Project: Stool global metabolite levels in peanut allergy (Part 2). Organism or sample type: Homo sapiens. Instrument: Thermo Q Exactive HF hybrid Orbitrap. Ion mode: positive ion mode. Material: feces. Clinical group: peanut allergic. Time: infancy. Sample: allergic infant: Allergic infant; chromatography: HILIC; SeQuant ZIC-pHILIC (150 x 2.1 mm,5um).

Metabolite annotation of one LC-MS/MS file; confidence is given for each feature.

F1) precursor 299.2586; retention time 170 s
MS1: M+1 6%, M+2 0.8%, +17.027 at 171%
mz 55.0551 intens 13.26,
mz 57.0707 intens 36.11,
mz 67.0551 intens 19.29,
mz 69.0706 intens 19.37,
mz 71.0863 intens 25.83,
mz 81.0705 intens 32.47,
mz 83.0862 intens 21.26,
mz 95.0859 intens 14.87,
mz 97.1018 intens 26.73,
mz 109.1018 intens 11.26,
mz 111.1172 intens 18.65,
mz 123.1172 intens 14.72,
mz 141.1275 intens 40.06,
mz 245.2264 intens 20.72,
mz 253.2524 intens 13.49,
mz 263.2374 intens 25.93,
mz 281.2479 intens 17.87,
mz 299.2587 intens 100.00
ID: Composition C18H35O3+; not identified further. Likely class: Fatty Acyls. (p = 1.00).
Assigned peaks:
- m/z 299.2587 precursor
- m/z 281.2479 C18H33O2+ (loss of H2O)
- m/z 263.2374 C18H31O+ (loss of 2 H2O)
- m/z 253.2524 C17H33O+ (loss of CH2O2)
- m/z 245.2264 C18H29+ (loss of 3 H2O)
- m/z 141.1275 C9H17O+ (loss of C9H18O2)
- m/z 123.1172 C9H15+ (loss of C9H20O3)
- m/z 111.1172 C8H15+ (loss of C10H20O3)
- m/z 109.1018 C8H13+ (loss of C10H22O3)
- m/z 97.1018 C7H13+
- m/z 95.0859 C7H11+
- m/z 83.0862 C6H11+
- m/z 81.0705 C6H9+
- m/z 71.0863 C5H11+
- m/z 69.0706 C5H9+
- m/z 67.0551 C5H7+
- m/z 57.0707 C4H9+
- m/z 55.0551 C4H7+

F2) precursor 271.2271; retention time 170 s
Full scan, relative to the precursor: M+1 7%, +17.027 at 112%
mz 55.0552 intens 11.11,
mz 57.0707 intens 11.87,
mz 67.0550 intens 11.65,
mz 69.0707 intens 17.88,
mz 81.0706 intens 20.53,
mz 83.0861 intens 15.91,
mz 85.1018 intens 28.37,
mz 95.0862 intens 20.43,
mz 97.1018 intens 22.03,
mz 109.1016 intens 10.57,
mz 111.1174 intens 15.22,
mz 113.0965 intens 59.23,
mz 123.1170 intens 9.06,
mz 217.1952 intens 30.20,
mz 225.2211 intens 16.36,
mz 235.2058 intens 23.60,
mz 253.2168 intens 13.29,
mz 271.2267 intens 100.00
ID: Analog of 12-Hydroxy lauric acid (O=C(O)CCCCCCCCCCCO); mass difference +54.0470, +C4H6. Ion C16H31O3+, neutral C16H30O3. The formula is firmer than the structure.
Assigned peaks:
- m/z 271.2267 precursor
- m/z 253.2168 C16H29O2+ (loss of H2O)
- m/z 235.2058 C16H27O+ (loss of 2 H2O)
- m/z 217.1952 C16H25+ (loss of 3 H2O)
- m/z 123.1170 C9H15+ (loss of C7H16O3)
- m/z 113.0965 C7H13O+ (loss of C9H18O2)
- m/z 111.1174 C8H15+ (loss of C8H16O3)
- m/z 109.1016 C8H13+ (loss of C8H18O3)
- m/z 97.1018 C7H13+ (loss of C9H18O3)
- m/z 95.0862 C7H11+ (loss of C9H20O3)
- m/z 85.1018 C6H13+ (loss of C10H18O3)
- m/z 83.0861 C6H11+ (loss of C10H20O3)
- m/z 81.0706 C6H9+ (loss of C10H22O3)
- m/z 69.0707 C5H9+
- m/z 67.0550 C5H7+
- m/z 57.0707 C4H9+
- m/z 55.0552 C4H7+

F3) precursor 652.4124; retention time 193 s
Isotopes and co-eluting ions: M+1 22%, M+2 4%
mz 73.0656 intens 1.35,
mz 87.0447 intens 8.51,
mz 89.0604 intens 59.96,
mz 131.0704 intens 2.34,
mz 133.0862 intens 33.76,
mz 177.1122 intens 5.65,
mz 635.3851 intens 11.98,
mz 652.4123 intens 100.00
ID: [M+NH4]+ of C28H58O15. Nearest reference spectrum HO-PEG14-OH, OCCOCCOCCOCCOCCOCCOCCOCCOCCOCCOCCOCCOCCOCCO; the fit is partial, so an isomer is as likely.
Assigned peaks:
- m/z 652.4123 precursor
- m/z 635.3851 C28H59O15+ (loss of NH3)
- m/z 177.1122 C8H17O4+
- m/z 133.0862 C6H13O3+
- m/z 131.0704 C6H11O3+
- m/z 89.0604 C4H9O2+
- m/z 87.0447 C4H7O2+
- m/z 73.0656 C4H9O+

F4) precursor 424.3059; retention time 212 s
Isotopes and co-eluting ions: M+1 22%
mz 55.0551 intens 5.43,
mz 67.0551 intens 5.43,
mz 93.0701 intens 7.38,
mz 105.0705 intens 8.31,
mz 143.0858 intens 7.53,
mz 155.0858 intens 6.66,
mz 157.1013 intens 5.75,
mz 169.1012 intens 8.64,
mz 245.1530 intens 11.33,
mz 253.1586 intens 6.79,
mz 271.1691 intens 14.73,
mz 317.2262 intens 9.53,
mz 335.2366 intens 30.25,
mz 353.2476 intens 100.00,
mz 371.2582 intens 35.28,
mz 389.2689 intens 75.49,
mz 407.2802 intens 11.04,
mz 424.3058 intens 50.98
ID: Composition C24H42NO5+; not identified further. Likely class: Steroids and steroid derivatives. (p = 1.00).
Assigned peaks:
- m/z 424.3058 precursor
- m/z 407.2802 C24H39O5+ (loss of NH3)
- m/z 389.2689 C24H37O4+ (loss of H2O + NH3)
- m/z 371.2582 C24H35O3+ (loss of 2 H2O + NH3)
- m/z 353.2476 C24H33O2+ (loss of H9NO3)
- m/z 335.2366 C24H31O+ (loss of H11NO4)
- m/z 169.1012 C13H13+
- m/z 157.1013 C12H13+
- m/z 155.0858 C12H11+
- m/z 143.0858 C11H11+
- m/z 105.0705 C8H9+
- m/z 93.0701 C7H9+
- m/z 67.0551 C5H7+
- m/z 55.0551 C4H7+

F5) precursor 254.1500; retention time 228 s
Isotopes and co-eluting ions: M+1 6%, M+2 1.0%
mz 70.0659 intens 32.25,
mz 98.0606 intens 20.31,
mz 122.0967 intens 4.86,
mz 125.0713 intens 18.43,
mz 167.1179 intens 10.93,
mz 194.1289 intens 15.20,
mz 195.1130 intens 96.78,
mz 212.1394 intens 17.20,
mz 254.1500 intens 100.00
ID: Ion C12H20N3O3+, likely [M+H]+ of C12H19N3O3; structure open. (p = 0.96).
Candidates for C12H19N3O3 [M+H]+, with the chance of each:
- CC(=O)NCCCC1NC(=O)C2CCCN2C1=O (in silico), p=0.22
- something else, p=0.78
Assigned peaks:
- m/z 254.1500 precursor
- m/z 212.1394 C10H18N3O2+ (loss of C2H2O)
- m/z 195.1130 C10H15N2O2+ (loss of C2H5NO)
- m/z 194.1289 C10H16N3O+ (loss of C2H4O2)
- m/z 167.1179 C9H15N2O+ (loss of C3H5NO2)
- m/z 125.0713 C6H9N2O+ (loss of C6H11NO2)
- m/z 122.0967 C8H12N+ (loss of C4H8N2O3)
- m/z 98.0606 C5H8NO+ (loss of C7H12N2O2)
- m/z 70.0659 C4H8N+ (loss of C8H12N2O3)

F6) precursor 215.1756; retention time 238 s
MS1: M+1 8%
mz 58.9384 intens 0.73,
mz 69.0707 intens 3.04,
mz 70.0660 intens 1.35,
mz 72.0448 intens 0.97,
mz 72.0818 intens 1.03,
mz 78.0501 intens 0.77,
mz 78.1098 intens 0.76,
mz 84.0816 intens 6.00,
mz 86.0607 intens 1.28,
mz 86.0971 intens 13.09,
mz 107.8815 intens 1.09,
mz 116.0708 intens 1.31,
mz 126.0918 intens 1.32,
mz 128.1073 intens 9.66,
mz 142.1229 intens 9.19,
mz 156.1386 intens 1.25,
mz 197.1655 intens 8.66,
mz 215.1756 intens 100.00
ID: Ion C11H23N2O2+, likely [M+H]+ of C11H22N2O2; structure open. (p = 0.93).
Candidates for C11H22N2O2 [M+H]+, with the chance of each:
- CCCC(=O)NCCCCCNC(C)=O (in silico), p=0.09
- CC(=O)NCCCCCNC(C)C(C)=O (in silico), p=0.03
- something else, p=0.88
Assigned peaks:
- m/z 215.1756 precursor
- m/z 197.1655 C11H21N2O+ (loss of H2O)
- m/z 156.1386 C9H18NO+ (loss of C2H5NO)
- m/z 142.1229 C8H16NO+ (loss of C3H7NO)
- m/z 128.1073 C7H14NO+ (loss of C4H9NO)
- m/z 126.0918 C7H12NO+ (loss of C4H11NO)
- m/z 116.0708 C5H10NO2+ (loss of C6H13N)
- m/z 86.0971 C5H12N+ (loss of C6H11NO2)
- m/z 86.0607 C4H8NO+ (loss of C7H15NO)
- m/z 84.0816 C5H10N+ (loss of C6H13NO2)
- m/z 72.0818 C4H10N+ (loss of C7H13NO2)
- m/z 72.0448 C3H6NO+ (loss of C8H17NO)
- m/z 70.0660 C4H8N+ (loss of C7H15NO2)
- m/z 69.0707 C5H9+ (loss of C6H14N2O2)

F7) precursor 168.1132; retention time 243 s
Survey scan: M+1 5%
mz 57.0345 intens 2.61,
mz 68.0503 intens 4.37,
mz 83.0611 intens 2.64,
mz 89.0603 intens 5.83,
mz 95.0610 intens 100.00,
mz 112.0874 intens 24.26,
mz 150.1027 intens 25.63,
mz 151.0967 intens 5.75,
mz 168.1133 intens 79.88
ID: Ion C8H14N3O+, likely [M+H]+ of C8H13N3O; structure open. Likely class: Azoles. (p = 0.96).
Candidates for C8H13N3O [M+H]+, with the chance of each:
- N-[2-(1H-imidazol-5-yl)ethyl]propanamide, CCC(=O)NCCc1cnc[nH]1 (in silico), p=0.09
- CC(=O)N(C)CCc1c[nH]cn1 (in silico), p=0.04
- something else, p=0.87
Assigned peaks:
- m/z 168.1133 precursor
- m/z 150.1027 C8H12N3+ (loss of H2O)
- m/z 112.0874 C5H10N3+ (loss of C3H4O)
- m/z 95.0610 C5H7N2+ (loss of C3H7NO)
- m/z 68.0503 C4H6N+ (loss of C4H8N2O)

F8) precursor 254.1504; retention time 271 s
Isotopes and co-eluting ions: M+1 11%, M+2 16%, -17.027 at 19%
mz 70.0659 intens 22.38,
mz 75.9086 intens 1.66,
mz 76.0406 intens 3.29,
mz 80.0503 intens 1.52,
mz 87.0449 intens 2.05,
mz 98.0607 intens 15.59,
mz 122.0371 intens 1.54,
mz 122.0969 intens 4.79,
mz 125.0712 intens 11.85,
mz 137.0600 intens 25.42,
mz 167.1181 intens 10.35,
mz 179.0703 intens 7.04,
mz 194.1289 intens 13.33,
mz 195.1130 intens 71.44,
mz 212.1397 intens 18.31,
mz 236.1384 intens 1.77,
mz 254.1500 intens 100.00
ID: Ion C12H20N3O3+, likely [M+H]+ of C12H19N3O3; structure open. Likely class: Carboxylic acids and derivatives. (p = 0.93).
Candidates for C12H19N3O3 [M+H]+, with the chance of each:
- CC(=O)NCCCC1NC(=O)C2CCCN2C1=O (in silico), p=0.22
- something else, p=0.78
Assigned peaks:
- m/z 254.1500 precursor
- m/z 212.1397 C10H18N3O2+ (loss of C2H2O)
- m/z 195.1130 C10H15N2O2+ (loss of C2H5NO)
- m/z 194.1289 C10H16N3O+ (loss of C2H4O2)
- m/z 179.0703 C10H11O3+ (loss of C2H9N3)
- m/z 167.1181 C9H15N2O+ (loss of C3H5NO2)
- m/z 137.0600 C8H9O2+ (loss of C4H11N3O)
- m/z 125.0712 C6H9N2O+ (loss of C6H11NO2)
- m/z 122.0969 C8H12N+ (loss of C4H8N2O3)
- m/z 98.0607 C5H8NO+ (loss of C7H12N2O2)
- m/z 70.0659 C4H8N+ (loss of C8H12N2O3)

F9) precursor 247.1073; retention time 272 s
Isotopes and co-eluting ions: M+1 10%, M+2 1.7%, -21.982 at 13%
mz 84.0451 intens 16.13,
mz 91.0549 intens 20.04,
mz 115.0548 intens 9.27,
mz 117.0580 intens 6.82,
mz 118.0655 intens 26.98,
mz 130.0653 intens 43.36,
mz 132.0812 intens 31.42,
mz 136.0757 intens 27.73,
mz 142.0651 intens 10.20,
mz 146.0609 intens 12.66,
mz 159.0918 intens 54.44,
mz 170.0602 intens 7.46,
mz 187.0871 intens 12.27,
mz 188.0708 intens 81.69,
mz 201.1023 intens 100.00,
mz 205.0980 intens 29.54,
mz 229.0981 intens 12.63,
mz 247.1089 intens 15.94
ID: Level 2: N-Acetyltryptophan | C13H14N2O3 | [M+H]+ | CC(=O)NC(Cc1c[nH]c2ccccc12)C(=O)O. Class: Carboxylic acids and derivatives.
Assigned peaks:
- m/z 247.1089 precursor
- m/z 229.0981 C13H13N2O2+ (loss of H2O)
- m/z 205.0980 C11H13N2O2+ (loss of C2H2O)
- m/z 201.1023 C12H13N2O+ (loss of CH2O2)
- m/z 188.0708 C11H10NO2+ from *C(Cc1c[nH]c2ccccc12)C(=O)O
- m/z 187.0871 C11H11N2O+ (loss of C2H4O2)
- m/z 170.0602 C11H8NO+ (loss of C2H7NO2)
- m/z 159.0918 C10H11N2+ tryptophan immonium
- m/z 146.0609 C9H8NO+ (loss of C4H7NO2)
- m/z 142.0651 C10H8N+ (loss of C3H7NO3)
- m/z 132.0812 C9H10N+ from *Cc1c[nH]c2ccccc12
- m/z 130.0653 C9H8N+ indolylmethyl (quinolinium)
- m/z 118.0655 C8H8N+ from *c1c[nH]c2ccccc12
- m/z 115.0548 C9H7+ (loss of C4H8N2O3)
- m/z 91.0549 C7H7+ (loss of C6H8N2O3)

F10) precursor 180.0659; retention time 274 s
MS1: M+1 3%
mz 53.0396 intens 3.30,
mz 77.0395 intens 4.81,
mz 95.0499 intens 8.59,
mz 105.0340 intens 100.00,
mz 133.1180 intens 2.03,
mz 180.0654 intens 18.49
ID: Composition C9H10NO3+; not identified further. Likely class: Benzene and substituted derivatives. (p = 1.00).
Assigned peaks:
- m/z 180.0654 precursor
- m/z 105.0340 C7H5O+ (loss of C2H5NO2)
- m/z 95.0499 C6H7O+ (loss of C3H3NO2)
- m/z 77.0395 C6H5+ (loss of C3H5NO3)

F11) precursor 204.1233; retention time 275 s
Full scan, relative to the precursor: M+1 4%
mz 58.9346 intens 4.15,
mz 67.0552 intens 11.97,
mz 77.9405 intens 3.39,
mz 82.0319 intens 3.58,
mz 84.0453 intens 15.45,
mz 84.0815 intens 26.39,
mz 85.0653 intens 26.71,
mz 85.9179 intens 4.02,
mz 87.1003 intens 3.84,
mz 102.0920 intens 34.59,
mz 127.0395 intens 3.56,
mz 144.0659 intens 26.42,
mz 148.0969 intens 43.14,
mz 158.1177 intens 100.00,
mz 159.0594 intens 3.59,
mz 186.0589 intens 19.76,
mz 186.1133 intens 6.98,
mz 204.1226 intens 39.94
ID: Composition C9H18NO4+; not identified further. (p = 1.00).
Assigned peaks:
- m/z 204.1226 precursor
- m/z 186.1133 C9H16NO3+ (loss of H2O)
- m/z 158.1177 C8H16NO2+ (loss of CH2O2)
- m/z 148.0969 C6H14NO3+ (loss of C3H4O)
- m/z 144.0659 C6H10NO3+ (loss of C3H8O)
- m/z 102.0920 C5H12NO+ (loss of C4H6O3)
- m/z 85.0653 C5H9O+ (loss of C4H9NO3)
- m/z 84.0815 C5H10N+ (loss of C4H8O4)
- m/z 84.0453 C4H6NO+ (loss of C5H12O3)
- m/z 67.0552 C5H7+ (loss of C4H11NO4)

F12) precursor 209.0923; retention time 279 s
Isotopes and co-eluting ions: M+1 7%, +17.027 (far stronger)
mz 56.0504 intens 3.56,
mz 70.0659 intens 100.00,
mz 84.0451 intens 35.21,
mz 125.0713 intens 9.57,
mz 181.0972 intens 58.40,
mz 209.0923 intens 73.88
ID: Composition C10H13N2O3+; not identified further. Likely class: Carboxylic acids and derivatives. (p = 1.00).
Candidates, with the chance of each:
- 1,7-diazatricyclo[7.3.0.03,7]dodecane-2,6,8-trione, O=C1C2CCC(=O)N2C(=O)C2CCCN12 as [M+H]+, p=0.21
- Cyclo(Pro-Glu), O=C(O)CCC1NC(=O)C2CCCN2C1=O as [M+H-H2O]+, p=0.10
- PyroGlu-Pro, O=C1CCC(C(=O)N2CCCC2C(=O)O)N1 as [M+H-H2O]+, p=0.06
- something else, p=0.63
Assigned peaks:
- m/z 209.0923 precursor
- m/z 181.0972 C9H13N2O2+ (loss of CO)
- m/z 125.0713 C6H9N2O+ (loss of C4H4O2)
- m/z 84.0451 C4H6NO+ (loss of C6H7NO2)
- m/z 70.0659 C4H8N+ (loss of C6H5NO3)

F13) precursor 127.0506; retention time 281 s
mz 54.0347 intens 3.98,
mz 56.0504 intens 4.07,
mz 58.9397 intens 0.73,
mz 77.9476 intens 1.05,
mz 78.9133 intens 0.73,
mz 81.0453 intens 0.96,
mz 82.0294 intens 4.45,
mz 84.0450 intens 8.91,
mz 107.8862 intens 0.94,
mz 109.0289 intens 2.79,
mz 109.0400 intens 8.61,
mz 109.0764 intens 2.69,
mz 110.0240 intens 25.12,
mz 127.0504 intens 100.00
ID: Level 2: Thymine | C5H6N2O2 | [M+H]+ | Cc1cnc(O)nc1O.
Assigned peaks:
- m/z 127.0504 precursor
- m/z 110.0240 C5H4NO2+ (loss of NH3)
- m/z 109.0400 C5H5N2O+ (loss of H2O)
- m/z 84.0450 C4H6NO+ (loss of HNCO)
- m/z 82.0294 C4H4NO+ (loss of CH3NO)
- m/z 81.0453 C4H5N2+ (loss of CH2O2)
- m/z 56.0504 C3H6N+ (loss of C2HNO2)
- m/z 54.0347 C3H4N+ (loss of C2H3NO2)

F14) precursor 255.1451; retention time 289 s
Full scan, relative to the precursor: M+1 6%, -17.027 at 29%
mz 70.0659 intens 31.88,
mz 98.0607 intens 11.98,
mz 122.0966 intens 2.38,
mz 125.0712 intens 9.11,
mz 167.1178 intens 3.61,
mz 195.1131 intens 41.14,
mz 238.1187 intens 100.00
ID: Ion C11H19N4O3+, likely [M+H]+ of C11H18N4O3; structure open. (p = 0.81).
Candidates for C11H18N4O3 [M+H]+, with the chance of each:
- NC(=O)NCCCC1NC(=O)C2CCCN2C1=O (in silico), p=0.20
- something else, p=0.80
Assigned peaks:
- m/z 238.1187 C11H16N3O3+ (loss of NH3)
- m/z 195.1131 C10H15N2O2+ (loss of CH4N2O)
- m/z 125.0712 C6H9N2O+ (loss of C5H10N2O2)
- m/z 98.0607 C5H8NO+ (loss of C6H11N3O2)
- m/z 70.0659 C4H8N+ (loss of C7H11N3O3)

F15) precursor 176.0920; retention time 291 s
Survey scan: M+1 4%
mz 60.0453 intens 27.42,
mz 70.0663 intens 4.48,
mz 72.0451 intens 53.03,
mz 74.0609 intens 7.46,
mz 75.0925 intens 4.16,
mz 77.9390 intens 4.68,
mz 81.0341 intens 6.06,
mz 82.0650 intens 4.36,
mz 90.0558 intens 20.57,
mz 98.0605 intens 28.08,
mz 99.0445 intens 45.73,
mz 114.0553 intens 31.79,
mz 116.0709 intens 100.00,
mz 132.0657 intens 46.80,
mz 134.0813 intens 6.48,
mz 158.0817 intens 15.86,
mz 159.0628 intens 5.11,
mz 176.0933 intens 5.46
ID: Composition C7H14NO4+; not identified further. (p = 0.98).
Assigned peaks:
- m/z 176.0933 precursor
- m/z 158.0817 C7H12NO3+ (loss of H2O)
- m/z 134.0813 C5H12NO3+ (loss of C2H2O)
- m/z 132.0657 C5H10NO3+ (loss of C2H4O)
- m/z 116.0709 C5H10NO2+ (loss of C2H4O2)
- m/z 114.0553 C5H8NO2+ (loss of C2H6O2)
- m/z 99.0445 C5H7O2+ (loss of C2H7NO2)
- m/z 98.0605 C5H8NO+ (loss of C2H6O3)
- m/z 90.0558 C3H8NO2+ (loss of C4H6O2)
- m/z 82.0650 C5H8N+ (loss of C2H6O4)
- m/z 81.0341 C5H5O+ (loss of C2H9NO3)
- m/z 74.0609 C3H8NO+ (loss of C4H6O3)
- m/z 72.0451 C3H6NO+ (loss of C4H8O3)
- m/z 70.0663 C4H8N+ (loss of C3H6O4)
- m/z 60.0453 C2H6NO+ (loss of C5H8O3)

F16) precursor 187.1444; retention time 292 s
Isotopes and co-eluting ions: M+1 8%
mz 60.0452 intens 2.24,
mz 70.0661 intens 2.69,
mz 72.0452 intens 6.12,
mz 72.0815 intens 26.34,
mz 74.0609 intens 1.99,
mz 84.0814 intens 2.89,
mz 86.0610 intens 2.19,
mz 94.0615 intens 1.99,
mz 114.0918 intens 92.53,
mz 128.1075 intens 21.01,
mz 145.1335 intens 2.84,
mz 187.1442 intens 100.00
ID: Ion C9H19N2O2+, likely [M+H]+ of C9H18N2O2; structure open. Likely class: Carboxylic acids and derivatives. (p = 0.94).
Candidates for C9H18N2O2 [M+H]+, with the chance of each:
- CC(=O)CNCCCCNC(C)=O, p=0.29
- CC(=O)NCCCCNCCC=O (in silico), p=0.04
- CC(=O)NCCCCNCC1CO1 (in silico), p=0.03
- something else, p=0.64
Assigned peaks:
- m/z 187.1442 precursor
- m/z 128.1075 C7H14NO+ (loss of C2H5NO)
- m/z 114.0918 C6H12NO+ (loss of C3H7NO)
- m/z 72.0815 C4H10N+ (loss of C5H9NO2)
- m/z 72.0452 C3H6NO+ (loss of C6H13NO)

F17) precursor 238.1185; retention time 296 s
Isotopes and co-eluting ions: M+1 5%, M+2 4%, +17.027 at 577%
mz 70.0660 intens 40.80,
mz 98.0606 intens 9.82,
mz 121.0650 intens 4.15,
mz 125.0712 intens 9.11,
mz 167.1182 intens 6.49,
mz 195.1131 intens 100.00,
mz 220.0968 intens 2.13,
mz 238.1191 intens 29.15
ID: Composition C11H16N3O3+; not identified further. (p = 0.91).
Assigned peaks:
- m/z 238.1191 precursor
- m/z 195.1131 C10H15N2O2+ (loss of HNCO)
- m/z 167.1182 C9H15N2O+ (loss of C2HNO2)
- m/z 125.0712 C6H9N2O+ (loss of C5H7NO2)
- m/z 121.0650 C8H9O+ (loss of C3H7N3O2)
- m/z 98.0606 C5H8NO+ (loss of C6H8N2O2)
- m/z 70.0660 C4H8N+ (loss of C7H8N2O3)

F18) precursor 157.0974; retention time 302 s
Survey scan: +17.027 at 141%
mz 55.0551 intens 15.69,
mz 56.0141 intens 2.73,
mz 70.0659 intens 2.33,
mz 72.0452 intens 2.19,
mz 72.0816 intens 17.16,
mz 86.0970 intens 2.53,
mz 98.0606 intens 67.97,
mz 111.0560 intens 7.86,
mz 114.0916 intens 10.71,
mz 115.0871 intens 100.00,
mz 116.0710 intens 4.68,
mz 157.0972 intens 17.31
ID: Ion C7H13N2O2+, likely [M+H]+ of C7H12N2O2; structure open. (p = 0.79).
Assigned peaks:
- m/z 157.0972 precursor
- m/z 116.0710 C5H10NO2+ (loss of C2H3N)
- m/z 115.0871 C5H11N2O+ (loss of C2H2O)
- m/z 114.0916 C6H12NO+ (loss of HNCO)
- m/z 111.0560 C5H7N2O+ (loss of C2H6O)
- m/z 98.0606 C5H8NO+ (loss of C2H5NO)
- m/z 72.0816 C4H10N+ (loss of C3H3NO2)
- m/z 55.0551 C4H7+ (loss of C3H6N2O2)

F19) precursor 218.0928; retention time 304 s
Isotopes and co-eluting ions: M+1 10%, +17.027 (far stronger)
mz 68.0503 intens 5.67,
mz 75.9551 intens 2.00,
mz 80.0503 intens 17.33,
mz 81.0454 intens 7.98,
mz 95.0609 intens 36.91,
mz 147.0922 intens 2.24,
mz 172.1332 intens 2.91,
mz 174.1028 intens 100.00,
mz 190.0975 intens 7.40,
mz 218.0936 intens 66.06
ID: Ion C11H12N3O2+, likely [M+H]+ of C11H11N3O2; structure open. (p = 0.92).
Assigned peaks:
- m/z 218.0936 precursor
- m/z 190.0975 C10H12N3O+ (loss of CO)
- m/z 174.1028 C10H12N3+ (loss of CO2)
- m/z 95.0609 C5H7N2+ (loss of C6H5NO2)
- m/z 81.0454 C4H5N2+ (loss of C7H7NO2)
- m/z 80.0503 C5H6N+ (loss of C6H6N2O2)
- m/z 68.0503 C4H6N+ (loss of C7H6N2O2)

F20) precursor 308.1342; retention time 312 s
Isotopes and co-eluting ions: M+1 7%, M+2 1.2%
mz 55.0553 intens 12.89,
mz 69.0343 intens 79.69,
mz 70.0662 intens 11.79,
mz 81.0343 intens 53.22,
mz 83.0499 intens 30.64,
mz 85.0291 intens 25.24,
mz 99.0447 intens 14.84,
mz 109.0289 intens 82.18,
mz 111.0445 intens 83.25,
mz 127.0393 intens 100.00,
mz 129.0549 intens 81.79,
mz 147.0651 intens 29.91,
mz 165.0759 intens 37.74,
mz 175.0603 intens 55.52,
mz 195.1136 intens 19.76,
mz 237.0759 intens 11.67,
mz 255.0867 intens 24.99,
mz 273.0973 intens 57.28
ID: Ion C12H22NO8+, likely [M+NH4]+ of C12H18O8; structure open. (p = 0.98).
Assigned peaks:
- m/z 273.0973 C12H17O7+ (loss of H2O + NH3)
- m/z 255.0867 C12H15O6+ (loss of 2 H2O + NH3)
- m/z 237.0759 C12H13O5+ (loss of H9NO3)
- m/z 175.0603 C7H11O5+ (loss of C5H11NO3)
- m/z 165.0759 C6H13O5+ (loss of C6H9NO3)
- m/z 147.0651 C6H11O4+ (loss of C6H11NO4)
- m/z 129.0549 C6H9O3+ (loss of C6H13NO5)
- m/z 127.0393 C6H7O3+ (loss of C6H15NO5)
- m/z 111.0445 C6H7O2+ (loss of C6H15NO6)
- m/z 109.0289 C6H5O2+ (loss of C6H17NO6)
- m/z 99.0447 C5H7O2+
- m/z 85.0291 C4H5O2+
- m/z 83.0499 C5H7O+
- m/z 81.0343 C5H5O+
- m/z 69.0343 C4H5O+
- m/z 55.0553 C4H7+

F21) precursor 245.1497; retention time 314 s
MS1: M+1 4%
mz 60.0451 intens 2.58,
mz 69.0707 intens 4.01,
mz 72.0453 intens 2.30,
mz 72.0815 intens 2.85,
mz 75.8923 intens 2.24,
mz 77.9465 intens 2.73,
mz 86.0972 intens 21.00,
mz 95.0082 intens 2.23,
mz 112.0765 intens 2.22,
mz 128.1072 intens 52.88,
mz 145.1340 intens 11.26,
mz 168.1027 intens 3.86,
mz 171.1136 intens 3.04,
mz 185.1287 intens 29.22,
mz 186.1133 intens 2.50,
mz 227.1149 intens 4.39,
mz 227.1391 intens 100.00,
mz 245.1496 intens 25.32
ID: Ion C11H21N2O4+, likely [M+H]+ of C11H20N2O4; structure open. Likely class: Fatty Acyls. (p = 0.98).
Candidates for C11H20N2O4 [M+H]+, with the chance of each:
- CC(=O)NCCCCCNC(=O)CCC(=O)O (in silico), p=0.22
- something else, p=0.78
Assigned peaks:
- m/z 245.1496 precursor
- m/z 227.1391 C11H19N2O3+ (loss of H2O)
- m/z 185.1287 C9H17N2O2+ (loss of C2H4O2)
- m/z 145.1340 C7H17N2O+ (loss of C4H4O3)
- m/z 128.1072 C7H14NO+ (loss of C4H7NO3)
- m/z 86.0972 C5H12N+ (loss of C6H9NO4)
- m/z 69.0707 C5H9+ (loss of C6H12N2O4)

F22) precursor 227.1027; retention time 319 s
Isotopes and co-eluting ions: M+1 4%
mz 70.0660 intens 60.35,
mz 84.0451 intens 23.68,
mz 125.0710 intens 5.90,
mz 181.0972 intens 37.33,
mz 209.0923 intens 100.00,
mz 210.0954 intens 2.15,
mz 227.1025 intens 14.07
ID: Composition C10H15N2O4+; not identified further. This ion alone may not settle the call. (p = 0.96).
Assigned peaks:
- m/z 227.1025 precursor
- m/z 209.0923 C10H13N2O3+ (loss of H2O)
- m/z 181.0972 C9H13N2O2+ (loss of CH2O2)
- m/z 125.0710 C6H9N2O+ (loss of C4H6O3)
- m/z 84.0451 C4H6NO+ (loss of C6H9NO3)
- m/z 70.0660 C4H8N+ (loss of C6H7NO4)

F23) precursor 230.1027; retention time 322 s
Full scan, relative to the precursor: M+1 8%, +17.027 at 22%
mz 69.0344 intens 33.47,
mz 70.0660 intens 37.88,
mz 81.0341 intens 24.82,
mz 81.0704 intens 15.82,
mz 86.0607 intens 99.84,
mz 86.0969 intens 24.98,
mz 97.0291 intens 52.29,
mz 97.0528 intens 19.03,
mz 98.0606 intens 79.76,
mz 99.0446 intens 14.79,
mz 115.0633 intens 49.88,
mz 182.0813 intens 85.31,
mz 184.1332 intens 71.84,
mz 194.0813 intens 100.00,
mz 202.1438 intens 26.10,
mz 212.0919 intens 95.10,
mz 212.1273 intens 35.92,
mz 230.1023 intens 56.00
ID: Composition C10H16NO5+; not identified further. (p = 1.00).
Candidates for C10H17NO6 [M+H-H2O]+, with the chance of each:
- 1-[(2,3,4,5-tetrahydroxyoxan-2-yl)methyl]pyrrolidin-2-one, O=C1CCCN1CC1(O)OCC(O)C(O)C1O, p=0.15
- O=C1CCCN1CC1(O)OC(CO)C(O)C1O (in silico), p=0.08
- something else, p=0.77
Assigned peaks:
- m/z 230.1023 precursor
- m/z 212.0919 C10H14NO4+ (loss of H2O)
- m/z 194.0813 C10H12NO3+ (loss of 2 H2O)
- m/z 182.0813 C9H12NO3+ (loss of CH4O2)
- m/z 99.0446 C5H7O2+ (loss of C5H9NO3)
- m/z 98.0606 C5H8NO+ (loss of C5H8O4)
- m/z 97.0291 C5H5O2+ (loss of C5H11NO3)
- m/z 86.0969 C5H12N+ (loss of C5H4O5)
- m/z 86.0607 C4H8NO+ (loss of C6H8O4)
- m/z 81.0704 C6H9+ (loss of C4H7NO5)
- m/z 81.0341 C5H5O+ (loss of C5H11NO4)
- m/z 70.0660 C4H8N+ (loss of C6H8O5)
- m/z 69.0344 C4H5O+ (loss of C6H11NO4)

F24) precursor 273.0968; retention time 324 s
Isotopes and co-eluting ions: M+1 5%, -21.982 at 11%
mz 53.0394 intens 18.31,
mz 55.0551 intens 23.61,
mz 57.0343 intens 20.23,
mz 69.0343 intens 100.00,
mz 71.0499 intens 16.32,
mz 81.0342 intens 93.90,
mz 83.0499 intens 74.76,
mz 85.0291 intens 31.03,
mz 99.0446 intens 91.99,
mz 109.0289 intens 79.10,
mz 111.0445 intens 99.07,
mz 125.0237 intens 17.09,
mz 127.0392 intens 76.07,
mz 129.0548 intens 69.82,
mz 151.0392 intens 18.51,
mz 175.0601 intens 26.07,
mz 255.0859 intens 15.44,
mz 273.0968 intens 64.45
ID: Composition C12H17O7+; not identified further. (p = 1.00).
Assigned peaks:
- m/z 273.0968 precursor
- m/z 255.0859 C12H15O6+ (loss of H2O)
- m/z 175.0601 C7H11O5+ (loss of C5H6O2)
- m/z 151.0392 C8H7O3+ (loss of C4H10O4)
- m/z 129.0548 C6H9O3+ (loss of C6H8O4)
- m/z 127.0392 C6H7O3+ (loss of C6H10O4)
- m/z 125.0237 C6H5O3+ (loss of C6H12O4)
- m/z 111.0445 C6H7O2+ (loss of C6H10O5)
- m/z 109.0289 C6H5O2+ (loss of C6H12O5)
- m/z 99.0446 C5H7O2+ (loss of C7H10O5)
- m/z 85.0291 C4H5O2+ (loss of C8H12O5)
- m/z 83.0499 C5H7O+ (loss of C7H10O6)
- m/z 81.0342 C5H5O+ (loss of C7H12O6)
- m/z 71.0499 C4H7O+
- m/z 69.0343 C4H5O+
- m/z 57.0343 C3H5O+
- m/z 55.0551 C4H7+
- m/z 53.0394 C4H5+

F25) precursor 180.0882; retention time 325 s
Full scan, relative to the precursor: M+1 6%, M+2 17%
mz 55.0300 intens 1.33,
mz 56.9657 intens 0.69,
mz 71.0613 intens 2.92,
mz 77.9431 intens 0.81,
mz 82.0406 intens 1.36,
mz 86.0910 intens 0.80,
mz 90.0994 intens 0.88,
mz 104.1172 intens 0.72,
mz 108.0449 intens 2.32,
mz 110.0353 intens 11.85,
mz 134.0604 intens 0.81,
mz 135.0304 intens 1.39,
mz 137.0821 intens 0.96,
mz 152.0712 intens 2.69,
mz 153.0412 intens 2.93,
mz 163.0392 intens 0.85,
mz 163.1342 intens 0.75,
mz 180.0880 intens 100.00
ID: Ion C7H10N5O+, likely [M+H]+ of C7H9N5O; structure open. (p = 0.94).
Candidates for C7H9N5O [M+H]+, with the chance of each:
- CN(C)c1nc2nc[nH]c2c(=O)[nH]1, p=0.50
- something else, p=0.50
Assigned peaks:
- m/z 180.0880 precursor
- m/z 137.0821 C6H9N4+ (loss of HNCO)
- m/z 135.0304 C5H3N4O+ (loss of C2H7N)
- m/z 110.0353 C4H4N3O+ (loss of C3H6N2)
- m/z 82.0406 C3H4N3+ (loss of C4H6N2O)
- m/z 71.0613 C3H7N2+ (loss of C4H3N3O)
- m/z 55.0300 C2H3N2+ (loss of C5H7N3O)

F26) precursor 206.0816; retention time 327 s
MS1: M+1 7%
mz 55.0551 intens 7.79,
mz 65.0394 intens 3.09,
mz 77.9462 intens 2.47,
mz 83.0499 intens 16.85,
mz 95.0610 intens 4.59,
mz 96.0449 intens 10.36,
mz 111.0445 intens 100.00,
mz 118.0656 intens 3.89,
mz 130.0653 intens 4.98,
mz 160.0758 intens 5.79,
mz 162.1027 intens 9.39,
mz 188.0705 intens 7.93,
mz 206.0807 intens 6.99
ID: Composition C11H12NO3+; not identified further. (p = 0.97).
Assigned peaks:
- m/z 206.0807 precursor
- m/z 188.0705 C11H10NO2+ (loss of H2O)
- m/z 160.0758 C10H10NO+ (loss of CH2O2)
- m/z 130.0653 C9H8N+ (loss of C2H4O3)
- m/z 111.0445 C6H7O2+ (loss of C5H5NO)
- m/z 96.0449 C5H6NO+ (loss of C6H6O2)
- m/z 83.0499 C5H7O+ (loss of C6H5NO2)
- m/z 55.0551 C4H7+ (loss of C7H5NO3)

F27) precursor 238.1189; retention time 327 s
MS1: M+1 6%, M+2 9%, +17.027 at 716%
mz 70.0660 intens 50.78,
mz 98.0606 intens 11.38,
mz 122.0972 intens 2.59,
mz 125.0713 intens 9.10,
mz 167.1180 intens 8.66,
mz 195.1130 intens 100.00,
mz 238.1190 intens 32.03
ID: Composition C11H16N3O3+; not identified further. (p = 0.91).
Assigned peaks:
- m/z 238.1190 precursor
- m/z 195.1130 C10H15N2O2+ (loss of HNCO)
- m/z 167.1180 C9H15N2O+ (loss of C2HNO2)
- m/z 125.0713 C6H9N2O+ (loss of C5H7NO2)
- m/z 98.0606 C5H8NO+ (loss of C6H8N2O2)
- m/z 70.0660 C4H8N+ (loss of C7H8N2O3)

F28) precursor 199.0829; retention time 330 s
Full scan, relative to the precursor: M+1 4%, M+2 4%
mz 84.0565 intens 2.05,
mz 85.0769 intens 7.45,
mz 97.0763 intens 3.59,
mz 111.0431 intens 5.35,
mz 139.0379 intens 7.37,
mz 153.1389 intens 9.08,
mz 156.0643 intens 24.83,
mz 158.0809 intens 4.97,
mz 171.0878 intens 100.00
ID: Ion C7H11N4O3+, likely [M+H]+ of C7H10N4O3; structure open. (p = 0.95).
Candidates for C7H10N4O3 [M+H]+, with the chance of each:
- CNc1[nH]c(=O)[nH]c(=O)c1N(C)C=O, p=0.04
- CN(C=O)c1c(N)[nH]c(=O)n(C)c1=O, p=0.04
- 6-Amino-5-(N-methylformylamino)-1-methyluracil, CN(C=O)c1c(N)n(C)c(=O)[nH]c1=O, p=0.04
- something else, p=0.88
Assigned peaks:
- m/z 171.0878 C6H11N4O2+ (loss of CO)
- m/z 156.0643 C5H8N4O2+•
- m/z 85.0769 C4H9N2+ (loss of C3H2N2O3)

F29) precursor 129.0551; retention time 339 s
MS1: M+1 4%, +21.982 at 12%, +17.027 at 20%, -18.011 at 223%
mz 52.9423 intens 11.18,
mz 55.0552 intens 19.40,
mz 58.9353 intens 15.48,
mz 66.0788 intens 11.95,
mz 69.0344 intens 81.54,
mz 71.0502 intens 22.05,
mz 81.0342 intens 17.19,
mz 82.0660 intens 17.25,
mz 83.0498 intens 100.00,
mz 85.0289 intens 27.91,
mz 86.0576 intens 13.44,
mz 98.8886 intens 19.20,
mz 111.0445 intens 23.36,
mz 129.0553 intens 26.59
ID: Composition C6H9O3+; not identified further. (p = 1.00).
Assigned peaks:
- m/z 129.0553 precursor
- m/z 111.0445 C6H7O2+ (loss of H2O)
- m/z 85.0289 C4H5O2+ (loss of C2H4O)
- m/z 83.0498 C5H7O+ (loss of CH2O2)
- m/z 81.0342 C5H5O+ (loss of CH4O2)
- m/z 71.0502 C4H7O+ (loss of C2H2O2)
- m/z 69.0344 C4H5O+ (loss of C2H4O2)
- m/z 55.0552 C4H7+ (loss of C2H2O3)
